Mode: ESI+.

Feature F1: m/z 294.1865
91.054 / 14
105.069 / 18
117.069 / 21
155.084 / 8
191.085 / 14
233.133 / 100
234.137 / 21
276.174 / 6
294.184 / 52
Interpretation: Composition C20H24NO+; not identified further. Confidence 1.00. Retention 0.6 min.
Fragment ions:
- m/z 294.184 C20H24NO+ (precursor)
- m/z 276.174 C20H22N+ (H2O lost)
- m/z 233.133 C18H17+ (C2H7NO lost)
- m/z 191.085 C15H11+
- m/z 155.084 C12H11+
- m/z 117.069 C9H9+
- m/z 105.069 C8H9+
- m/z 91.054 C7H7+

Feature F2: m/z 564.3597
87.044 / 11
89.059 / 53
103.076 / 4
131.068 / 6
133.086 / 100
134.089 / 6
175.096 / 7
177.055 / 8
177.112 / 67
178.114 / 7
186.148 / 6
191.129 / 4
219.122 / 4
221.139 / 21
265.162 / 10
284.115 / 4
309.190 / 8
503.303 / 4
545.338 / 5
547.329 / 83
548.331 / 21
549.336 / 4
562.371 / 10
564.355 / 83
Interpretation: Composition C24H54NO13+; not identified further. Class: Organooxygen compounds. Confidence 1.00. Retention 0.5 min.
Fragment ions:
- m/z 564.355 C24H54NO13+ (precursor)
- m/z 547.329 C24H51O13+ (NH3 lost)
- m/z 503.303 C22H47O12+ (C2H7NO lost)
- m/z 309.190 C14H29O7+
- m/z 284.115 C13H18NO6+
- m/z 265.162 C12H25O6+
- m/z 221.139 C10H21O5+
- m/z 219.122 C10H19O5+
- m/z 191.129 C9H19O4+
- m/z 186.148 C10H20NO2+
- m/z 177.112 C8H17O4+
- m/z 177.055 C10H9O3+
- m/z 175.096 C8H15O4+
- m/z 133.086 C6H13O3+
- m/z 131.068 C6H11O3+
- m/z 103.076 C5H11O2+
- m/z 89.059 C4H9O2+
- m/z 87.044 C4H7O2+

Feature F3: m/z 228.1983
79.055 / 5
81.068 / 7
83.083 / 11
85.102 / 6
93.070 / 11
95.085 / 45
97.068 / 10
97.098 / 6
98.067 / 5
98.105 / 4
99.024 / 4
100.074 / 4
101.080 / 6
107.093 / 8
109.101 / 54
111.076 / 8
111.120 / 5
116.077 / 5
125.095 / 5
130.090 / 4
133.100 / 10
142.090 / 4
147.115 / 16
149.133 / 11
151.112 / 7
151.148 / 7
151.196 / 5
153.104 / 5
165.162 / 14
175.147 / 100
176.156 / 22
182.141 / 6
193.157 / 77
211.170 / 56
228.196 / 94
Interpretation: Composition C13H26NO2+; not identified further. Confidence 0.92. Retention 0.8 min.
Fragment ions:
- m/z 228.196 C13H26NO2+ (precursor)
- m/z 211.170 C13H23O2+ (NH3 lost)
- m/z 193.157 C13H21O+ (H2O + NH3 lost)
- m/z 175.147 C13H19+ (2 H2O + NH3 lost)
- m/z 165.162 C12H21+ (CH5NO2 lost)
- m/z 151.148 C11H19+ (C2H7NO2 lost)
- m/z 151.112 C10H15O+ (C3H11NO lost)
- m/z 149.133 C11H17+ (C2H9NO2 lost)
- m/z 147.115 C11H15+ (C2H11NO2 lost)
- m/z 133.100 C10H13+ (C3H13NO2 lost)
- m/z 125.095 C8H13O+
- m/z 109.101 C8H13+
- m/z 100.074 C5H10NO+
- m/z 95.085 C7H11+
- m/z 93.070 C7H9+
- m/z 85.102 C6H13+
- m/z 79.055 C6H7+

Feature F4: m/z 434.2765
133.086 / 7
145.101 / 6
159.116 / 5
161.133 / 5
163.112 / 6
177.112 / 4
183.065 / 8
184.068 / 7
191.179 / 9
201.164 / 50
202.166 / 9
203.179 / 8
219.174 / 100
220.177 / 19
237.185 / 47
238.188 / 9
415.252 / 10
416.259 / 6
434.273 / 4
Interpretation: Ion C21H40NO8+, likely [M+NH4]+ of C21H36O8; structure open. Confidence 0.97. Retention 0.4 min.
Fragment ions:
- m/z 434.273 C21H40NO8+ (precursor)
- m/z 416.259 C21H38NO7+ (H2O lost)
- m/z 237.185 C15H25O2+
- m/z 219.174 C15H23O+
- m/z 203.179 C15H23+
- m/z 201.164 C15H21+
- m/z 191.179 C14H23+
- m/z 183.065 C9H11O4+
- m/z 177.112 C8H17O4+
- m/z 163.112 C11H15O+
- m/z 161.133 C12H17+
- m/z 159.116 C12H15+
- m/z 145.101 C11H13+
- m/z 133.086 C6H13O3+

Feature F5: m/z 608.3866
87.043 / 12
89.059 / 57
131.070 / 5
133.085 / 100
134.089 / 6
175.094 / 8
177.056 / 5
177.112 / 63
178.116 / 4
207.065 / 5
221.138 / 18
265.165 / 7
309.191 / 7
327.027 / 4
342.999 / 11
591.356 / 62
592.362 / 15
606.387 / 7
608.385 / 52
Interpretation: [M+NH4]+ of C26H54O14. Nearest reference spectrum HO-PEG13-OH, OCCOCCOCCOCCOCCOCCOCCOCCOCCOCCOCCOCCOCCO; the fit is partial, so an isomer is as likely. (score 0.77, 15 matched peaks). Retention 0.5 min.
Fragment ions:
- m/z 608.385 C26H58NO14+ (precursor)
- m/z 309.191 C14H29O7+
- m/z 265.165 C12H25O6+
- m/z 221.138 C10H21O5+
- m/z 177.112 C8H17O4+
- m/z 133.085 C6H13O3+
- m/z 89.059 C4H9O2+
- m/z 87.043 C4H7O2+

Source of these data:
Organism: Euphorbia weberbaueri
Acquired on: Maxis II q-TOF
Preparation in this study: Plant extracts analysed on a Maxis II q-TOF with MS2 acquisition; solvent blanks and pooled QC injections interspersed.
Data set: Various plant parts
Repository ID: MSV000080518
